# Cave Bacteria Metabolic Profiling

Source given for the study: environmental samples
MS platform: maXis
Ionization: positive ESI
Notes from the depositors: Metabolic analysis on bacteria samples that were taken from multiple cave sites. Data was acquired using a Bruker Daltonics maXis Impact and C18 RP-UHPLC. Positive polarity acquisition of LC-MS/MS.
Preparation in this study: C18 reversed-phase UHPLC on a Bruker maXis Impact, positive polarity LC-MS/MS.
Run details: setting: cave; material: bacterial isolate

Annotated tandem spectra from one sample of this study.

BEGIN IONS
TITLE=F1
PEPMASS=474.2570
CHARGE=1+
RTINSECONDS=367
431.214 100 C19H37NaO7P+ (C2H5N lost)
311.256 24
195.003 17 C3H9NaO6P+
432.217 15
299.256 14 C18H35O3+
474.254 10
413.203 9 C19H35NaO6P+ (C2H7NO lost)
120.966 9
351.251 9 C19H36NaO4+
176.990 9
447.181 6
312.258 6
229.162 6
433.227 5
145.997 4 C2H6NNaO3P+
164.006 4
END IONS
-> Likely formula C21H42NO7P ([M+Na]+, ion C21H42NNaO7P+). Likely class: Glycerophospholipids. (p = 0.95)

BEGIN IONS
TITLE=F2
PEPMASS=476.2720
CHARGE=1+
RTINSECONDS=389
433.231 100 C19H39NaO7P+ (C2H5N lost)
313.273 50 C19H37O3+
195.002 25 C3H9NaO6P+
434.236 20
476.274 17 C21H44NNaO7P+ precursor
415.223 12 C19H37NaO6P+ (C2H7NO lost)
120.965 11
339.287 11
314.273 7
176.997 6
321.651 5
416.215 5
100.078 5
141.104 5
405.152 5
136.932 5
110.072 5
433.291 4
230.156 4
351.171 4
95.085 4
431.258 4
86.093 4
227.150 4
END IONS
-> Tentative: LPE 16:0 (C21H44NO7P, [M+Na]+). (lysophosphatidylethanolamine)

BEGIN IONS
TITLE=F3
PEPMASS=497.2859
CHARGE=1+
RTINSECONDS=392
325.273 100 C20H37O3+
326.275 21
155.010 15 C3H8O5P+
98.985 7 H4O4P+
251.235 7 C17H31O+
173.021 7 C3H10O6P+
135.116 6 C10H15+
121.102 6 C9H13+
95.086 4 C7H11+
107.085 4 C8H11+
233.226 4 C17H29+
97.100 4 C7H13+
END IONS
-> Likely formula C23H45O9P ([M+H]+, ion C23H46O9P+). Likely class: Glycerophospholipids. (p = 0.98)

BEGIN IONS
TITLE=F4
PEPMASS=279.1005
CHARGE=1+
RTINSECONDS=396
167.086 100 C13H11+
195.080 86 C14H11O+ (C4H4O2 lost)
178.078 76
177.069 63 C14H9+
179.084 49 C14H11+
224.126 39
176.062 35
223.075 29 C15H11O2+ (C3H4O lost)
165.069 27 C13H9+
152.062 25
168.088 23
196.084 22
194.072 20
233.060 19 C16H9O2+ (C2H6O lost)
205.070 19
136.931 18
225.132 17
154.942 16
151.095 16
153.065 14
166.075 14
105.035 12 C7H5O+
224.077 11
149.023 11 C8H5O3+
118.920 9
112.114 9
133.070 9
206.074 8
95.085 8
167.988 7
213.076 7
174.042 7
142.069 7
134.003 7
169.134 7
174.914 7
END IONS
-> Ion formula C18H15O3+; adduct and structure open. (p = 1.00).
Ranked candidates for C18H14O3 [M+H]+: 2-ethoxy-3-phenylnaphthalene-1,4-dione, CCOC1=C(c2ccccc2)C(=O)c2ccccc2C1=O 0.29 | not listed 0.71

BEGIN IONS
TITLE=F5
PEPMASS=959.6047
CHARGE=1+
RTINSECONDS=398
480.307 100
339.289 87
462.296 29
481.310 27
340.292 26
419.252 10
463.299 7
308.293 6 C20H38NO+
216.064 6
482.312 5
END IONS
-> Ion formula C46H93N2O14P2+; adduct and structure open. Likely class: Glycerophospholipids. (p = 0.97)

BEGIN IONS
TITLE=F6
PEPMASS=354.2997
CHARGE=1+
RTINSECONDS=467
118.086 100 C5H12NO2+
149.134 42 C11H17+
93.069 40 C7H9+
109.101 37 C8H13+
121.104 33
112.070 26
237.223 24 C16H29O+
91.054 23 C7H7+
81.071 20 C6H9+
80.056 19
99.063 19
145.072 19
65.071 18
79.058 18
107.087 18 C8H11+
237.248 18
137.134 17 C10H17+
101.044 17
163.152 17
289.802 16
107.049 16 C7H7O+
146.008 16
281.117 16
95.104 15
213.161 15
222.225 15
168.012 15
319.228 15
85.049 15
296.284 15
95.086 15 C7H11+
115.063 15
151.149 15 C11H19+
97.047 14
137.095 14 C9H13O+
111.118 14 C8H15+
END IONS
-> Ion formula C21H40NO3+; adduct and structure open. Likely class: Carboxylic acids and derivatives. (p = 0.99)

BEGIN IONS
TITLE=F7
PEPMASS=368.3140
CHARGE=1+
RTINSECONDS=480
132.101 100 C6H14NO2+
86.097 71 C5H12N+
135.116 17 C10H15+
95.086 14 C7H11+
237.222 12 C16H29O+
327.228 12
177.166 11
81.072 10 C6H9+
121.101 9 C9H13+
93.069 8 C7H9+
87.099 7
109.099 5
149.154 5
77.040 4 C6H5+
97.098 4
122.102 4
305.246 4 C20H33O2+ (C2H9NO lost)
END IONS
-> Likely formula C22H41NO3 ([M+H]+, ion C22H42NO3+). Likely class: Carboxylic acids and derivatives. (p = 0.94)

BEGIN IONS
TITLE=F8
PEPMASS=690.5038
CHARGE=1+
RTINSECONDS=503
549.483 100
547.470 46
551.502 45
550.484 29
280.266 19 C18H34NO+
121.102 19 C9H13+
629.404 15
219.210 14 C16H27+
607.429 13 C32H64O8P+ (C5H9N lost)
548.477 13 C31H67NO4P+
552.505 12
97.101 12 C7H13+
237.217 11
311.252 11
363.289 10 C23H39O3+
135.087 9
153.125 9
95.087 8 C7H11+
300.265 8
120.084 8
239.237 7 C16H31O+
630.407 7
96.090 7
141.139 7
233.139 7 C11H21O5+
295.166 7
253.259 7
125.124 6
404.308 6
150.139 6
419.342 6
608.445 6
552.773 6
109.104 6
163.147 6 C12H19+
111.117 6 C8H15+
END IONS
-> PE 32:1, C37H72NO8P, [M+H]+; phosphatidylethanolamine by its class-specific fragments.

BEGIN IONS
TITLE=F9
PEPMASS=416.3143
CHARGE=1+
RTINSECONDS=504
120.080 100 C8H10N+
166.086 48 C9H12NO2+
121.084 18
149.058 11 C9H9O2+
95.083 8
103.071 7
177.158 7
241.156 6
97.100 6 C7H13+
149.135 6
119.087 5 C9H11+
167.090 5
111.127 5
121.102 5 C9H13+
156.175 5 C10H22N+
294.153 5
389.322 5
99.042 5 C5H7O2+
93.078 5
121.066 5 C8H9O+
171.063 5
281.082 5
375.208 5
401.305 4
132.055 4
170.998 4
217.961 4
125.057 4
136.133 4
158.041 4
177.090 4 C11H13O2+
103.050 4
267.935 4
280.148 4
123.114 4
267.209 4 C20H27+
END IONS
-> Likely formula C26H41NO3 ([M+H]+, ion C26H42NO3+). Likely class: Carboxylic acids and derivatives. (p = 0.98)

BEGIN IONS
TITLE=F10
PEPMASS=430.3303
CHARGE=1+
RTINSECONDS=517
120.081 100 C8H10N+
166.086 38 C9H12NO2+
167.089 12
121.085 10
103.055 9 C8H7+
149.058 6 C9H9O2+
149.129 5
END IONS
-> Likely formula C27H43NO3 ([M+H]+, ion C27H44NO3+). Likely class: Carboxylic acids and derivatives. (p = 0.96)

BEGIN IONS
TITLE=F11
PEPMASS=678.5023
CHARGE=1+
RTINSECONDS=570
537.484 100 C34H65O4+
535.468 74
538.485 41
536.473 23
239.237 11 C16H31O+
268.259 11
109.101 10 C8H13+
95.084 9 C7H11+
282.277 8 C18H36NO+
225.222 7 C15H29O+
137.134 7 C10H17+
299.256 6 C18H35O3+
135.116 6 C10H15+
111.117 6 C8H15+
226.223 5
237.219 5 C16H29O+
280.262 5 C18H34NO+
311.261 5
151.146 5
205.196 5 C15H25+
165.164 5 C12H21+
477.302 5 C24H46O7P+
211.205 5 C14H27O+
83.085 5 C6H11+
509.453 5
97.101 4 C7H13+
577.459 4 C32H66O6P+
313.269 4
END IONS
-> Likely formula C36H72NO8P ([M+H]+, ion C36H73NO8P+). Likely class: Glycerophospholipids. (p = 0.91)

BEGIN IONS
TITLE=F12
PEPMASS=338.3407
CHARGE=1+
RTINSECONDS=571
97.102 100 C7H13+
149.131 83 C11H17+
338.340 70 C22H44NO+ precursor
135.117 66 C10H15+
100.075 60 C5H10NO+
109.100 58 C8H13+
111.117 48 C8H15+
121.101 48 C9H13+
321.315 43 C22H41O+ (NH3 lost)
303.301 41
139.112 40 C9H15O+
95.085 39 C7H11+
125.096 38 C8H13O+
93.070 36 C7H9+
128.106 35 C7H14NO+
83.088 34
107.085 33 C8H11+
191.175 33
114.091 29 C6H12NO+
296.328 29 C20H42N+ (C2H2O lost)
97.065 28 C6H9O+
91.054 27 C7H7+
212.197 25
163.146 24 C12H19+
98.068 22
153.129 21 C10H17O+
229.156 21
111.079 20 C7H11O+
247.243 20
151.147 20 C11H19+
304.303 20
181.158 19 C12H21O+
124.117 18
177.163 18 C13H21+
237.220 18 C16H29O+
114.126 18 C7H16N+
END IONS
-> Ion formula C22H44NO+; adduct and structure open. (p = 1.00)

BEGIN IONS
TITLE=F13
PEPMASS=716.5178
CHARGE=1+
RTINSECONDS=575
575.499 100
577.516 64
576.503 39
327.224 21
578.520 18
280.257 17
135.116 13 C10H15+
109.099 11
313.263 9
163.143 9
123.117 9 C9H15+
121.104 9
713.498 9
265.251 8 C18H33O+
244.123 8
339.286 7 C21H39O3+
117.093 7 C6H13O2+
95.089 7
369.271 7
183.891 7
247.237 6
137.133 6 C10H17+
164.008 6
195.006 6
579.527 6
145.055 6
308.285 6
375.241 6
180.104 6
93.066 6
575.583 6
670.446 6
714.504 6
149.125 5
414.257 5 C18H41NO7P+
577.600 5
END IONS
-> Ion formula C39H75NO8P+; adduct and structure open. (p = 0.90)

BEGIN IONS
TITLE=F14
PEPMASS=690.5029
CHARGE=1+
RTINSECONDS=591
549.485 100 C35H65O4+
550.489 40
688.469 13
551.494 10
95.086 7 C7H11+
237.222 6 C16H29O+
121.101 5 C9H13+
109.100 5 C8H13+
313.272 5 C19H37O3+
135.115 4 C10H15+
238.221 4
282.279 4 C18H36NO+
END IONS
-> Lipid: PE 32:1 (C37H72NO8P, [M+H]+).

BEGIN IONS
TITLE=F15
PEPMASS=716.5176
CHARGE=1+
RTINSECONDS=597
575.501 100 C37H67O4+
577.513 58
576.501 35
578.510 19
237.217 15
265.246 14
610.494 11 C36H69NO4P+
339.297 10
280.265 10 C18H34NO+
164.004 10
95.084 8
149.130 8
369.217 8
247.240 7 C18H31+
219.209 7 C16H27+
85.071 7
238.217 7 C15H28NO+
121.104 7
499.371 6 C25H56O7P+
579.533 6
315.203 6
610.453 6 C35H65NO5P+
233.136 6 C11H21O5+
164.075 6
413.258 6
222.160 6
164.152 6
551.508 6 C35H67O4+
139.116 6
91.056 6 C7H7+
135.119 6
414.272 6
184.077 6 C12H10NO+
210.068 5
211.151 5
338.204 5
END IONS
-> Ion formula C39H75NO8P+; adduct and structure open. Likely class: Glycerophospholipids. (p = 0.92)
